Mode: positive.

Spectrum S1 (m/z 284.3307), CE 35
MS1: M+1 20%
low abundance, 0-10%: m/z 57.0706 [C4H9+] 62.0263 71.0861 [C5H11+] 91.8634 93.9463 110.0721 133.8658 155.1224
less abundant, 10-40%: m/z 60.0815 [C3H10N+]
abundant, 40-100%: m/z 284.3307 [C19H42N+ precursor]
What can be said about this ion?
The ion is C19H42N+. (p = 0.99). RT 12.7 min.

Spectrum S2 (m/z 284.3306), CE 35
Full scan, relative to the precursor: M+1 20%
low abundance, 0-10%: m/z 57.0706 [C4H9+] 58.0658 [C3H8N+] 71.0861 [C5H11+] 85.1015 [C6H13+] 91.8623 158.8298 196.0096 246.0027
less abundant, 10-40%: m/z 60.0815 [C3H10N+]
abundant, 40-100%: m/z 284.3305 [C19H42N+ precursor]
Best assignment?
C19H42N+; most likely C19H42N as [M]+. No structure assigned. (p = 0.99). RT 13.1 min.

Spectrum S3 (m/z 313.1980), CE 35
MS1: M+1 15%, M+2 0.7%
low abundance, 0-10%: m/z 57.9243 94.0289 94.0549 158.8263
less abundant, 10-40%: m/z 271.1513 [C12H24NaO5+]
abundant, 40-100%: m/z 313.1978 [C15H30NaO5+ precursor]
Identity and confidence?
C15H30NaO5+; most likely C15H30O5 as [M+Na]+. No structure assigned. This ion alone may not settle the call. (p = 0.90). RT 13.9 min.

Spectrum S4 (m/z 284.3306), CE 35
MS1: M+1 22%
low abundance, 0-10%: m/z 57.0706 [C4H9+] 58.0658 [C3H8N+] 71.0861 [C5H11+] 85.1017 [C6H13+] 89.0600 91.8629 133.0856 248.2924
less abundant, 10-40%: m/z 60.0815 [C3H10N+]
abundant, 40-100%: m/z 284.3307 [C19H42N+ precursor]
What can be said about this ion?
C19H42N+; most likely C19H42N as [M]+. No structure assigned. Class: Organonitrogen compounds. (p = 0.98). RT 14.0 min.

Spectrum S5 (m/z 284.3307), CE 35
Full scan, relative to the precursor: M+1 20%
low abundance, 0-10%: m/z 57.0706 [C4H9+] 58.0659 [C3H8N+] 71.0861 [C5H11+] 85.1018 [C6H13+] 91.8623 98.9657 226.0907 276.3108
less abundant, 10-40%: m/z 60.0815 [C3H10N+]
abundant, 40-100%: m/z 284.3307 [C19H42N+ precursor]
Best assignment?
C19H42N+; most likely C19H42N as [M]+. No structure assigned. (p = 0.99). RT 14.2 min.

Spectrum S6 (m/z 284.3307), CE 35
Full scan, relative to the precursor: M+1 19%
low abundance, 0-10%: m/z 57.0707 [C4H9+] 58.0660 [C3H8N+] 71.0862 [C5H11+] 85.1016 [C6H13+] 89.0602 91.8637 133.0858 239.1485
less abundant, 10-40%: m/z 60.0815 [C3H10N+]
abundant, 40-100%: m/z 284.3308 [C19H42N+ precursor]
What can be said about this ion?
C19H42N+; most likely C19H42N as [M]+. No structure assigned. (p = 0.99). RT 14.4 min.

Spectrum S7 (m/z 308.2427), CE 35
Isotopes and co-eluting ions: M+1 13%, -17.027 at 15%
low abundance, 0-10%: m/z 53.0029 [C3HO+] 81.0704 [C6H9+] 117.0912 [C6H13O2+]
less abundant, 10-40%: m/z 59.0499 [C3H7O+] 99.0808 [C6H11O+] 101.0965 [C6H13O+] 115.0757 [C6H11O2+]
abundant, 40-100%: m/z 57.0343 [C3H5O+] 157.1223 [C9H17O2+] 291.2160 [C15H31O5+]
What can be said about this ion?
C15H34NO5+; most likely C15H30O5 as [M+NH4]+. No structure assigned. (p = 0.97). RT 14.4 min.
Possible structures for C15H30O5 [M+NH4]+ (probability): C=CCOCC(C)OCC(C)OCC(C)OCC(C)O: 0.26; 2-[2-[2-(2-prop-2-enoxypropoxy)propoxy]propoxy]propan-1-ol, C=CCOC(C)COC(C)COC(C)COC(C)CO: 0.09; CC1COC(C)COC(C)COC(C)COC(C)CO1 (in silico): 0.03; not listed: 0.62

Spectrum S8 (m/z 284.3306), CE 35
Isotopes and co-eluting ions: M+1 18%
low abundance, 0-10%: m/z 54.9704 57.0706 [C4H9+] 58.0659 [C3H8N+] 71.0861 [C5H11+] 85.1017 [C6H13+] 89.0602 91.8628 133.0858
less abundant, 10-40%: m/z 60.0815 [C3H10N+]
abundant, 40-100%: m/z 284.3307 [C19H42N+ precursor]
What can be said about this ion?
C19H42N+; most likely C19H42N as [M]+. No structure assigned. (p = 0.97). RT 14.6 min.

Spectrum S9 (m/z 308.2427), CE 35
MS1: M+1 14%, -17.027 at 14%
less abundant, 10-40%: m/z 59.0498 [C3H7O+] 91.8618 99.0807 [C6H11O+] 101.0597 [C5H9O2+] 131.0451 180.0744 244.7894 291.2158 [C15H31O5+]
abundant, 40-100%: m/z 57.0343 [C3H5O+] 157.1223 [C9H17O2+]
What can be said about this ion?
C15H34NO5+; most likely C15H30O5 as [M+NH4]+. No structure assigned. (p = 0.92). RT 14.6 min.
Possible structures for C15H30O5 [M+NH4]+ (probability): C=CCOCC(C)OCC(C)OCC(C)OCC(C)O: 0.25; 2-[2-[2-(2-prop-2-enoxypropoxy)propoxy]propoxy]propan-1-ol, C=CCOC(C)COC(C)COC(C)COC(C)CO: 0.09; CC1COC(C)COC(C)COC(C)COC(C)CO1 (in silico): 0.03; not listed: 0.63

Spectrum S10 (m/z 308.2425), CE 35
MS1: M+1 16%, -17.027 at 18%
low abundance, 0-10%: m/z 53.0029 [C3HO+] 81.0702 [C6H9+] 101.0965 [C6H13O+] 115.0755 [C6H11O2+] 117.0911 [C6H13O2+]
less abundant, 10-40%: m/z 59.0499 [C3H7O+] 99.0808 [C6H11O+] 157.1223 [C9H17O2+] 291.2160 [C15H31O5+]
abundant, 40-100%: m/z 57.0342 [C3H5O+]
What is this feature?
C15H34NO5+; most likely C15H30O5 as [M+NH4]+. No structure assigned. (p = 0.96). RT 14.9 min.
Possible structures for C15H30O5 [M+NH4]+ (probability): C=CCOCC(C)OCC(C)OCC(C)OCC(C)O: 0.26; 2-[2-[2-(2-prop-2-enoxypropoxy)propoxy]propoxy]propan-1-ol, C=CCOC(C)COC(C)COC(C)COC(C)CO: 0.09; CC1COC(C)COC(C)COC(C)COC(C)CO1 (in silico): 0.03; not listed: 0.62

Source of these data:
Acquired on: Thermo Q Exactive Orbitrap
Run type: blank
Data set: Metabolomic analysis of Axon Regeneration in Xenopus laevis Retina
